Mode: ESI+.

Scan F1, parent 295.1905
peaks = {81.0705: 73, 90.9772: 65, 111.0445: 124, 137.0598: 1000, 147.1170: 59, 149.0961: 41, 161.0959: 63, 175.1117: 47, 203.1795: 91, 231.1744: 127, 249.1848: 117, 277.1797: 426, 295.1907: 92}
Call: C17H27O4+; most likely C17H26O4 as [M+H]+. No structure assigned. Retention 335 s.

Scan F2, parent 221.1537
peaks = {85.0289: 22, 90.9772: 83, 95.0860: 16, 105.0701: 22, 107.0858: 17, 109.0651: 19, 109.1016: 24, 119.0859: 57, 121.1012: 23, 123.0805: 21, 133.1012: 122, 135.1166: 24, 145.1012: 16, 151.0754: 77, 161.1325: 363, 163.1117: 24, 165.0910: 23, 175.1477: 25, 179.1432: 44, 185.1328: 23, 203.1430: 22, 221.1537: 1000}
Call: Ion formula C14H21O2+; adduct and structure open. Retention 323 s.

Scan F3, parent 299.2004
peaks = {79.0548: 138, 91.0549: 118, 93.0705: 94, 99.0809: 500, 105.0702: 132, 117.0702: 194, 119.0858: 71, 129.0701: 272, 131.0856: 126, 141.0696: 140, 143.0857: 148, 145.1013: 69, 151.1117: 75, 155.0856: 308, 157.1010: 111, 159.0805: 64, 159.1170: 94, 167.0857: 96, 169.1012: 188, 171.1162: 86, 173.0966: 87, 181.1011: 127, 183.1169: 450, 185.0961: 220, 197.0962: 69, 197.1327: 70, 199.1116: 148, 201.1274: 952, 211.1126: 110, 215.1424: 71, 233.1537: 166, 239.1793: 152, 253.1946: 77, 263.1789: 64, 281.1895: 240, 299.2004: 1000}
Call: Ion formula C20H27O2+; adduct and structure open. Retention 314 s.

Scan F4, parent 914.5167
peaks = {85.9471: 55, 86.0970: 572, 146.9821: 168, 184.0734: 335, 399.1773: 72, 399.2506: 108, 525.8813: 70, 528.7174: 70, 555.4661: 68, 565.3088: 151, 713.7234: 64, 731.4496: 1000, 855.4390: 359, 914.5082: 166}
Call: Not annotated. Retention 332 s.

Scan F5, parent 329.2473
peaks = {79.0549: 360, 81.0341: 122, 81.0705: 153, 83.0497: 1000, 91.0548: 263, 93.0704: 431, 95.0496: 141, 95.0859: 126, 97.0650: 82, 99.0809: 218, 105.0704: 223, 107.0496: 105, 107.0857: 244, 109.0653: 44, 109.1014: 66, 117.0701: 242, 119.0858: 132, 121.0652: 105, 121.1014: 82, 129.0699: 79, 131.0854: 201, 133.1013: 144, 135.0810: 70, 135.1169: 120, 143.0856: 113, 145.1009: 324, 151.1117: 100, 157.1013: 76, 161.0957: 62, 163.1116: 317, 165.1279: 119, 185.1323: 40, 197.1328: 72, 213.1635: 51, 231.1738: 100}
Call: Main product ions: 145.1009 C11H13+, 93.0704 C7H9+, 83.0497 C5H7O+, 79.0549 C6H7+. Ion formula C22H33O2+; adduct and structure open. Retention 366 s.

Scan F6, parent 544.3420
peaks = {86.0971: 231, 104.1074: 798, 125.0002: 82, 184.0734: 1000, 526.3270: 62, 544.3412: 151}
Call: Main product ions: 184.0734 C5H15NO4P+, 125.0002 C2H6O4P+, 104.1074 C5H14NO+, 86.0971 C5H12N+. LPC 20:4, C28H50NO7P, [M+H]+; lysophosphatidylcholine by its class-specific fragments. Retention 334 s.

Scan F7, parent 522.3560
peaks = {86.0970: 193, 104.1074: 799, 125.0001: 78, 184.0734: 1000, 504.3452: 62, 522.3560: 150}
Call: Fragments are those of a lysophosphatidylcholine. Mass fits LPC 18:1, C26H52NO7P, as [M+H]+. Retention 356 s.

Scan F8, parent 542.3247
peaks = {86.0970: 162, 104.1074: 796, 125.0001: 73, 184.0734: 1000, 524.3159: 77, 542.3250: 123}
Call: LPC 20:5, C28H48NO7P, [M+H]+; lysophosphatidylcholine by its class-specific fragments. Retention 315 s.

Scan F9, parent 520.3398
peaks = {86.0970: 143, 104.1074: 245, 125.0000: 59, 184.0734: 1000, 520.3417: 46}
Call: Fragments are those of a lysophosphatidylcholine. Mass fits LPC 18:2, C26H50NO7P, as [M+H]+. Retention 338 s.

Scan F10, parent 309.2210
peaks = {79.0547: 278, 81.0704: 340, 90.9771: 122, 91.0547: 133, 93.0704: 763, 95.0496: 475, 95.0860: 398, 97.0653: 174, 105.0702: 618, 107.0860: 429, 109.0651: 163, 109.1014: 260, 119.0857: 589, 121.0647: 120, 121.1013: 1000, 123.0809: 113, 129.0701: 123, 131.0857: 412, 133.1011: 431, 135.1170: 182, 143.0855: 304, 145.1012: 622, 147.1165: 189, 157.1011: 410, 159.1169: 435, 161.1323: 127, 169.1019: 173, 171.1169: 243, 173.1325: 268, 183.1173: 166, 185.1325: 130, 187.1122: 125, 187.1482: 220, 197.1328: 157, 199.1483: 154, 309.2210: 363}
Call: Ion formula C22H29O+; adduct and structure open. Retention 369 s.
Chance of each structure: 0.19 CC(C=CC=C(C)C=CC1C(C)=CC(O)CC1(C)C)=CC=CC=O as [M+H-H2O]+; 0.11 CC(C=CC=C(C)C=CC=CC1=C(C)C=CCC1(C)C)=CC=O as [M+H]+; 0.04 2,6,11,15-tetramethyloctadeca-2,4,6,8,10,12,14,16-octaenal, CC=CC(C)=CC=CC(C)=CC=CC=C(C)C=CC=C(C)C=O as [M+H]+; 0.66 not listed

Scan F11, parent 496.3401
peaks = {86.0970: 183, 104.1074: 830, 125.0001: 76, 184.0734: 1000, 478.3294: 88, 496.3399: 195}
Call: Fragment formulas: 478.3294 C24H49NO6P+, 184.0734 C5H15NO4P+, 104.1074 C5H14NO+, 86.0970 C5H12N+. lysophosphatidylcholine; LPC 16:0; C24H50NO7P; [M+H]+. Retention 347 s.

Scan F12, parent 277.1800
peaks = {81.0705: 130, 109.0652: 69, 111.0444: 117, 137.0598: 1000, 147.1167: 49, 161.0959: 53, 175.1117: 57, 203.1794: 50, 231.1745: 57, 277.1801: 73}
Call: Ion formula C17H25O3+; adduct and structure open. Retention 334 s.

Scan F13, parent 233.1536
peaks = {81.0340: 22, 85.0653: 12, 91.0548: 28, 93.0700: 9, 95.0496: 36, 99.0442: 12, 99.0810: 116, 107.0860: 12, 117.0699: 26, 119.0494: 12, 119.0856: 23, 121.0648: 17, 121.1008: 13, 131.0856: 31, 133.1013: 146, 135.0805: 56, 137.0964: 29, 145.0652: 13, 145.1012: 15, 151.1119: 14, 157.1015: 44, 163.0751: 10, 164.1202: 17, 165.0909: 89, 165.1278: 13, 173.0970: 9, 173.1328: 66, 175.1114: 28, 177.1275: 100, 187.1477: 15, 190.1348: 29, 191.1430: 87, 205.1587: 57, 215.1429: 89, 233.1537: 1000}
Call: Ion formula C15H21O2+; adduct and structure open. Retention 314 s.

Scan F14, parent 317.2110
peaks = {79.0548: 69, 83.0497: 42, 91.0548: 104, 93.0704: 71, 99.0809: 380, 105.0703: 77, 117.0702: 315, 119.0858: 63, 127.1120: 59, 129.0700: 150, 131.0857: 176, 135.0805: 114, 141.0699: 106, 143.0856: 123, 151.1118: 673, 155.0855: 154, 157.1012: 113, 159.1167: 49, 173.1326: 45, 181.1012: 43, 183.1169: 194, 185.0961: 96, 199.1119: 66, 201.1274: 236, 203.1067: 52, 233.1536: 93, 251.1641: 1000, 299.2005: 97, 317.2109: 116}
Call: Ion formula C20H29O3+; adduct and structure open. Retention 315 s.

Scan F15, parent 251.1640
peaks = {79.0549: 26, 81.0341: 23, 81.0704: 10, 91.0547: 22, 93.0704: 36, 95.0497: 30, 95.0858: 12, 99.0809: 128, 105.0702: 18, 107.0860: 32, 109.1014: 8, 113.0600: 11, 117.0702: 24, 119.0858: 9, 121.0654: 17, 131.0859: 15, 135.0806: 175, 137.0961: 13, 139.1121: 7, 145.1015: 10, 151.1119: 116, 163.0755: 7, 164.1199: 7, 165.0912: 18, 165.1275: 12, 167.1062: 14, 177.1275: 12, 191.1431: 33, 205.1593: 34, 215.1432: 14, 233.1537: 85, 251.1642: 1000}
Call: Ion formula C15H23O3+; adduct and structure open. Co-elutes with F14, which gives this ion as a fragment: possibly formed in the source. Retention 315 s.

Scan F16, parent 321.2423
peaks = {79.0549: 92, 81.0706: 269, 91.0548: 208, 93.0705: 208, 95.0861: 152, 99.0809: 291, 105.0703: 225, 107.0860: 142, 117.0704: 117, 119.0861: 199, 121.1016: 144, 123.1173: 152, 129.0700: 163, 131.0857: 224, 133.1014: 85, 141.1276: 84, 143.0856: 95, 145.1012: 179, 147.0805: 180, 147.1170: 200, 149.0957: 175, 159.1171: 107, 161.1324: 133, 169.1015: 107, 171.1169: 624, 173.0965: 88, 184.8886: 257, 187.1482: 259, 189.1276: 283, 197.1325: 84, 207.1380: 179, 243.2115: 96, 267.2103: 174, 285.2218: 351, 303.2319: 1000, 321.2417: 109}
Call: Main product ions: 303.2319 C20H31O2+, 285.2218 C20H29O+, 171.1169 C13H15+, 99.0809 C6H11O+. Ion formula C20H33O3+; adduct and structure open. Retention 312 s.

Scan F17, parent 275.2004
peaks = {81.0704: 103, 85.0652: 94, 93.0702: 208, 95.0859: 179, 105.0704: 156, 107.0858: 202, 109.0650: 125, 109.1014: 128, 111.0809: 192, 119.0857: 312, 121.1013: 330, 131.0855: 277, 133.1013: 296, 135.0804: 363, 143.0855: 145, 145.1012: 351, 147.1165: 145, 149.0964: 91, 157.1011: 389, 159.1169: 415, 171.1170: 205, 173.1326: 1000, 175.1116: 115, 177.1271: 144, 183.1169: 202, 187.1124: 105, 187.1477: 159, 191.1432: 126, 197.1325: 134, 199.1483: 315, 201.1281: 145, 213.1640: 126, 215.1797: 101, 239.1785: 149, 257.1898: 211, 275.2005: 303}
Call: Ion formula C18H27O2+; adduct and structure open. Class: Prenol lipids. Retention 322 s.

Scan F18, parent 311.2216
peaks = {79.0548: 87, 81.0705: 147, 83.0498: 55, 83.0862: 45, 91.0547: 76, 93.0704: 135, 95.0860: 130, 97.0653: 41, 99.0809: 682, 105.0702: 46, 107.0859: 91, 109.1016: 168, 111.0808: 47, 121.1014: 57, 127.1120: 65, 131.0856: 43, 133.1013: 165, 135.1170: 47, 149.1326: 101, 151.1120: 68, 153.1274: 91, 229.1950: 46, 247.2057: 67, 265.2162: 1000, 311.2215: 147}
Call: C18H31O4+; most likely C18H30O4 as [M+H]+. No structure assigned. Retention 333 s.

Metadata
Species: Stachytarpheta cayennensis
Instrument: Q Exactive
Sample metadata: material: plant; extract: methanol-water (4:1); method: C18 reverse phase, positive mode, Q Exactive; latitude and longitude as deposited: 21.64 N, 158.07 W
Study: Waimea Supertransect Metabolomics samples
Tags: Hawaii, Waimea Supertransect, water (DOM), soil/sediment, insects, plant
